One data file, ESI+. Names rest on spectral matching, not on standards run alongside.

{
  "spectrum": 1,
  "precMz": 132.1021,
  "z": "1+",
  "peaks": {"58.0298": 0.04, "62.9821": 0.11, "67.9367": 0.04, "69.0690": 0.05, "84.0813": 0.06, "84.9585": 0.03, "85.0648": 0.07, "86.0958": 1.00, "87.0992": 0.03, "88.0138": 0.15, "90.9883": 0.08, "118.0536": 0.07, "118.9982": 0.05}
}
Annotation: Ion C6H14NO2+, likely [M+H]+ of C6H13NO2; structure open. tR 0.8 min.
Possible structures for C6H13NO2 [M+H]+ (probability): Norleucine, CCCCC(N)C(=O)O: 0.19; Leucine, CC(C)CC(N)C(=O)O: 0.11; Isoleucine, CCC(C)C(N)C(=O)O: 0.03; none of these: 0.67
Fragment ions: 86.0958: C5H12N+ (CH2O2 lost); 85.0648: C5H9O+ (CH5NO lost); 84.0813: C5H10N+ (CH4O2 lost); 69.0690: C5H9+ (CH5NO2 lost); 58.0298: C2H4NO+ (C4H10O lost)

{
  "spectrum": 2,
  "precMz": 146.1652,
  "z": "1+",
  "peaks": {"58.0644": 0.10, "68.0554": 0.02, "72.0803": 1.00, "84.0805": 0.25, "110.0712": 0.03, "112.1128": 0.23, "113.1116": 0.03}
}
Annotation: [M+H]+ of spermidine (C7H19N3); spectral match. NCCCCNCCCN. tR 1.0 min.
Fragment ions: 72.0803: C4H10N+ (piece *CCCCN); 58.0644: C3H8N+ (C4H12N2 lost)

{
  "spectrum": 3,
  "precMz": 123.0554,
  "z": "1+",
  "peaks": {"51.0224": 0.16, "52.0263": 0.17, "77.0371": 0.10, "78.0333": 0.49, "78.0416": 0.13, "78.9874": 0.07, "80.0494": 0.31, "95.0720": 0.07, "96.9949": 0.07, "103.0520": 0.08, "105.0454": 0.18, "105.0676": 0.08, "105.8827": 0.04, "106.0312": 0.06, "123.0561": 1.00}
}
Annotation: Ion C6H7N2O+, likely [M+H]+ of C6H6N2O; structure open. tR 0.6 min.
Possible structures for C6H6N2O [M+H]+ (probability): Nicotinamide, NC(=O)c1cccnc1: 0.39; 5-cyanopenta-2,4-dienamide, N#CC=CC=CC(N)=O: 0.08; Picolinamide, NC(=O)c1ccccn1: 0.06; none of these: 0.47
Fragment ions: 123.0561: precursor; 105.0454: C6H5N2+ (H2O lost); 80.0494: C5H6N+ (HNCO lost); 78.0333: C5H4N+ (CH3NO lost); 51.0224: C4H3+ (C2H4N2O lost)

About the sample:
Organism or sample type: Pseudomonas aeruginosa
Instrument: timsTOF Pro
This injection: strain: isolate F2059; medium: LB medium; material: bacterial cell pellet; time: grown to OD600 about 2; extract: methanol; method: reversed-phase C18 LC-MS, ESI positive, timsTOF Pro
Data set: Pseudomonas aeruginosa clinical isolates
